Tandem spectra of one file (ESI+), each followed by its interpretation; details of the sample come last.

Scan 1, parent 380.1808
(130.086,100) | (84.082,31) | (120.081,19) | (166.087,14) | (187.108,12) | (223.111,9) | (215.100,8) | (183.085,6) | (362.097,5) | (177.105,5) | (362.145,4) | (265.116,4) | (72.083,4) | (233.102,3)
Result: Fragments: 223.111 C16H15O+, 187.108 C8H15N2O3+, 166.087 C9H12NO2+, 130.086 C6H12NO2+, 120.081 C8H10N+, 84.082 C5H10N+. Ion C18H26N3O6+, likely [M+H]+ of C18H25N3O6; structure open. It comes off at 9.3 min.

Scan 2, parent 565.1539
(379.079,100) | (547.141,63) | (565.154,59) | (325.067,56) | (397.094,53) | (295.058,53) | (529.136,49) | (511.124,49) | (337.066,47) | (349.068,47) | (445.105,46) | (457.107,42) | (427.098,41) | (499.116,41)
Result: Main product ions: 397.094 C21H17O8+, 295.058 C17H11O5+. Putatively Isoschaftoside (C26H28O14, [M+H]+): O=c1cc(-c2ccc(O)cc2)oc2c(C3OC(CO)C(O)C(O)C3O)c(O)c(C3OCC(O)C(O)C3O)c(O)c12 The isomer Schaftoside (O=c1cc(-c2ccc(O)cc2)oc2c(C3OCC(O)C(O)C3O)c(O)c(C3OC(CO)C(O)C(O)C3O)c(O)c12) fits about as well. It comes off at 9.3 min.

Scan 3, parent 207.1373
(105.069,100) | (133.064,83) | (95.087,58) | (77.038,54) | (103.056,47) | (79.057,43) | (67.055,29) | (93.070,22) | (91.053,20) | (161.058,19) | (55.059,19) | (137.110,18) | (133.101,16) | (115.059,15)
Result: Main product ions: 133.064 C9H9O+, 105.069 C8H9+, 93.070 C7H9+, 91.053 C7H7+, 77.038 C6H5+, 67.055 C5H7+. Composition C13H19O2+; not identified further. It comes off at 9.3 min.

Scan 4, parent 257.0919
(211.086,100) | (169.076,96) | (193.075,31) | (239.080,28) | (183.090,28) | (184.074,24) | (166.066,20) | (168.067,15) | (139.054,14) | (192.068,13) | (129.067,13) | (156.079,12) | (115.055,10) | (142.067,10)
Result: Main product ions: 239.080 C14H11N2O2+, 211.086 C13H11N2O+, 184.074 C12H10NO+, 169.076 C11H9N2+. Ion C14H13N2O3+, likely [M+H]+ of C14H12N2O3; structure open. It comes off at 9.3 min.

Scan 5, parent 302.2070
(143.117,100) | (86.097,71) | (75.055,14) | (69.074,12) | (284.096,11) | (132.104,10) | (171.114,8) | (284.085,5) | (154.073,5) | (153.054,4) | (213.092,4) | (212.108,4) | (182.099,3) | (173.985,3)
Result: Main product ions: 171.114 C8H15N2O2+, 143.117 C7H15N2O+, 86.097 C5H12N+, 75.055 C2H7N2O+. Ion C14H28N3O4+, likely [M+H]+ of C14H27N3O4; structure open. It comes off at 9.3 min.
Possible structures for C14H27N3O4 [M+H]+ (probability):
  17% Gly-Ile-Ile, CCC(C)C(NC(=O)C(NC(=O)CN)C(C)CC)C(=O)O
  5% Gly-Leu-Ile, CCC(C)C(NC(=O)C(CC(C)C)NC(=O)CN)C(=O)O
  4% Gly-Ile-Leu, CCC(C)C(NC(=O)CN)C(=O)NC(CC(C)C)C(=O)O
  74% something else

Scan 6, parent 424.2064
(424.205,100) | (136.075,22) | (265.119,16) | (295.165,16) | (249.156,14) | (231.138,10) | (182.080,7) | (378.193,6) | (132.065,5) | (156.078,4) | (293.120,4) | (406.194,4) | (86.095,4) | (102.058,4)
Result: Peaks explained: 265.119 C13H17N2O4+, 136.075 C8H10NO+. Ion C20H30N3O7+, likely [M+H]+ of C20H29N3O7; structure open. It comes off at 9.3 min.

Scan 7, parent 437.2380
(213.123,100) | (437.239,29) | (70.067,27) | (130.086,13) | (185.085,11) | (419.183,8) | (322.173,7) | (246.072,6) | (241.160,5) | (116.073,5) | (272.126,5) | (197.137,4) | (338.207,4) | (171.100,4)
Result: Main product ions: 213.123 C10H17N2O3+, 130.086 C6H12NO2+. Ion C21H33N4O6+, likely [M+H]+ of C21H32N4O6; structure open. It comes off at 9.4 min.
Possible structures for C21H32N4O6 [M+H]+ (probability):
  7% CCC(C)C(NC(=O)C1CCC(=O)N1)C(=O)N1CCCC1C(=O)N1CCCC1C(=O)O (in silico)
  4% CC(C)CC(NC(=O)C1CCC(=O)N1)C(=O)N1CCCC1C(=O)N1CCCC1C(=O)O (in silico)
  89% something else

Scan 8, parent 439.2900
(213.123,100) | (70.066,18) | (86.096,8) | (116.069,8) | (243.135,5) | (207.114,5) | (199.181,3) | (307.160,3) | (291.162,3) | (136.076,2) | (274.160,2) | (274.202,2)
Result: Peaks explained: 243.135 C11H19N2O4+, 213.123 C10H17N2O3+, 86.096 C5H12N+, 70.066 C4H8N+. Ion C22H39N4O5+, likely [M+H]+ of C22H38N4O5; structure open. Class: Polypeptides. It comes off at 9.4 min.
Possible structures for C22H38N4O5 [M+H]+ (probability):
  6% CCC(C)C(N)C(=O)NC(CC(C)C)C(=O)N1CCCC1C(=O)N1CCCC1C(=O)O
  4% CCC(C)C(NC(=O)C(N)CC(C)C)C(=O)N1CCCC1C(=O)N1CCCC1C(=O)O (in silico)
  3% CCC(C)C(N)C(=O)NC(C(=O)N1CCCC1C(=O)N1CCCC1C(=O)O)C(C)CC (in silico)
  3% CC(C)CC(N)C(=O)NC(CC(C)C)C(=O)N1CCCC1C(=O)N1CCCC1C(=O)O (in silico)
  84% something else

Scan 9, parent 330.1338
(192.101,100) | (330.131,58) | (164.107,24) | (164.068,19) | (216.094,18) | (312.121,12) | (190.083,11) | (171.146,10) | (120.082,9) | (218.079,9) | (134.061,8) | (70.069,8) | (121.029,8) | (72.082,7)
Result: Peaks explained: 192.101 C11H14NO2+, 164.107 C10H14NO+, 120.082 C8H10N+. Ion C18H20NO5+, likely [M+H]+ of C18H19NO5; structure open. It comes off at 9.4 min.

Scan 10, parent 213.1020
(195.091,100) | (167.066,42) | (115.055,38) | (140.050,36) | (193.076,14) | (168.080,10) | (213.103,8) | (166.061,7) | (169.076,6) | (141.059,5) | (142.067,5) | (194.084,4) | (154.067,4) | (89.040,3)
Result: Fragments: 195.091 C13H11N2+, 140.050 C10H6N+, 115.055 C9H7+. Ion C13H13N2O+, likely [M+H]+ of C13H12N2O; structure open. It comes off at 9.4 min.
Possible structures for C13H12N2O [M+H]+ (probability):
  49% Cordysinin C, CC(O)c1nccc2c1[nH]c1ccccc12
  7% 2-(9H-beta-Carbolin-1-yl)ethanol, OCCc1nccc2c1[nH]c1ccccc12
  6% 2-(1H-perimidin-2-yl)ethanol, OCCC1=Nc2cccc3cccc(c23)N1
  5% 1-(1H-perimidin-2-yl)ethanol, CC(O)C1=Nc2cccc3cccc(c23)N1
  33% something else

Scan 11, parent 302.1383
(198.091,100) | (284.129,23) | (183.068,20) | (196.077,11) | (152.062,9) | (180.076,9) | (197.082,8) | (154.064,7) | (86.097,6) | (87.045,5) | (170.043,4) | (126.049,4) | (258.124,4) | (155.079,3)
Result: Fragment formulas: 284.129 C17H18NO3+, 198.091 C13H12NO+, 196.077 C13H10NO+. Ion formula probably C17H20NO4+. It comes off at 9.5 min.

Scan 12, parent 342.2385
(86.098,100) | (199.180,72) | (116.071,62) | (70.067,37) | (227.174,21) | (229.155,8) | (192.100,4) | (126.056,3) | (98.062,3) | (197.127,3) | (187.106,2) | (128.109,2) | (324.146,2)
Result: Unassigned. It comes off at 9.5 min.

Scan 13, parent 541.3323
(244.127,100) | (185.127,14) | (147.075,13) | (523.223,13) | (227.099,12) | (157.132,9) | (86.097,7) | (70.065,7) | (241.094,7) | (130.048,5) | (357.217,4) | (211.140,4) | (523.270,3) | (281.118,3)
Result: Fragments: 227.099 C5H15N4O6+, 86.097 C5H12N+. Ion C25H45N6O7+, likely [M+H]+ of C25H44N6O7; structure open. It comes off at 9.5 min.

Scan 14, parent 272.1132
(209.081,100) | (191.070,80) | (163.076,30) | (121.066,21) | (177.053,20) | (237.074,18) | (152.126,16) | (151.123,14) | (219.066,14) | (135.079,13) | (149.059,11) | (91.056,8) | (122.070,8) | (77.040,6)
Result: Assigned ions: 219.066 C12H11O4+, 209.081 C11H13O4+, 191.070 C11H11O3+, 163.076 C10H11O2+, 149.059 C9H9O2+, 77.040 C6H5+. Ion C12H18NO6+, likely [M+NH4]+ of C12H14O6; structure open. It comes off at 9.5 min.

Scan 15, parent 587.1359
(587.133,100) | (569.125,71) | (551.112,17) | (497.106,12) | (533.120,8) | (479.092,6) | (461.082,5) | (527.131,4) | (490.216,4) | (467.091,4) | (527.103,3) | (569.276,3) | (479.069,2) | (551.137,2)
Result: Fragments: 569.125 C26H26NaO13+, 479.092 C23H20NaO10+. [M+Na]+ of C26H28O14: Schaftoside, O=c1cc(-c2ccc(O)cc2)oc2c(C3OCC(O)C(O)C3O)c(O)c(C3OC(CO)C(O)C(O)C3O)c(O)c12, or an isomer much like it. It comes off at 9.5 min.
Possible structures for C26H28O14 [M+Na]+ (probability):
  29% Schaftoside, O=c1cc(-c2ccc(O)cc2)oc2c(C3OCC(O)C(O)C3O)c(O)c(C3OC(CO)C(O)C(O)C3O)c(O)c12
  11% Isoschaftoside, O=c1cc(-c2ccc(O)cc2)oc2c(C3OC(CO)C(O)C(O)C3O)c(O)c(C3OCC(O)C(O)C3O)c(O)c12
  3% COc1ccc(-c2cc(=O)c3c(O)c(C4OCC(O)C(O)C4O)c(O)c(C4OCC(O)C(O)C4O)c3o2)cc1O
  57% something else

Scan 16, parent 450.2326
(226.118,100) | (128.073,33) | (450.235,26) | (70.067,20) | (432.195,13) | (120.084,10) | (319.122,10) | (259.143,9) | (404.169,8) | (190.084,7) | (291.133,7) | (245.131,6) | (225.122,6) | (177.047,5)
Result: Composition C21H32N5O6+; not identified further. Another ion of the same compound would help confirm this. It comes off at 9.5 min.

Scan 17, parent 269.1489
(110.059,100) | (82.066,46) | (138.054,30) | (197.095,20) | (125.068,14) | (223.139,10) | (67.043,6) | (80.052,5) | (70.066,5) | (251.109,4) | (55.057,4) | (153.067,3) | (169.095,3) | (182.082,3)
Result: Fragments: 138.054 C7H8NO2+, 110.059 C6H8NO+, 82.066 C5H8N+, 70.066 C4H8N+. Ion C13H21N2O4+, likely [M+H]+ of C13H20N2O4; structure open. Class: Carboxylic acids and derivatives. It comes off at 9.6 min.

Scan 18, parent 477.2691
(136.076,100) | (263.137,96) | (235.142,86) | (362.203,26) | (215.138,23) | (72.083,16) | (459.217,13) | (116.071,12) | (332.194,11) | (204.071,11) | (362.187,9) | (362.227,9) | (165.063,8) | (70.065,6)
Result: Assigned ions: 215.138 C10H19N2O3+, 136.076 C8H10NO+. Ion C24H37N4O6+, likely [M+H]+ of C24H36N4O6; structure open. It comes off at 9.6 min.
Possible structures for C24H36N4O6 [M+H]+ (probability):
  19% CC(C)C(NC(=O)C(N)Cc1ccc(O)cc1)C(=O)NC(C(=O)N1CCCC1C(=O)O)C(C)C (in silico)
  81% something else

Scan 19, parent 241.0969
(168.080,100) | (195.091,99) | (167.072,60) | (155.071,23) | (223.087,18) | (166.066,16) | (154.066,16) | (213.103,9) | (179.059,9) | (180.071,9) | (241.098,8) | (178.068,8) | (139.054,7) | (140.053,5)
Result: Fragment formulas: 195.091 C13H11N2+, 168.080 C12H10N+. Composition C14H13N2O2+; not identified further. It comes off at 9.6 min.

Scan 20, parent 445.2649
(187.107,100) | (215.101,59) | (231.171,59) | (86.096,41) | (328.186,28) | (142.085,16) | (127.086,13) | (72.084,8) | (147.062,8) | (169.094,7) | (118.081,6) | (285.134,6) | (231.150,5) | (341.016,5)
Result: Assigned ions: 215.101 C9H15N2O4+, 187.107 C8H15N2O3+. Ion C20H37N4O7+, likely [M+H]+ of C20H36N4O7; structure open. It comes off at 9.6 min.

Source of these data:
Source given for the study: vinegar
MS platform: Agilent 5977B,  TripleTOF5600
This injection: material: commercial vinegar
Project: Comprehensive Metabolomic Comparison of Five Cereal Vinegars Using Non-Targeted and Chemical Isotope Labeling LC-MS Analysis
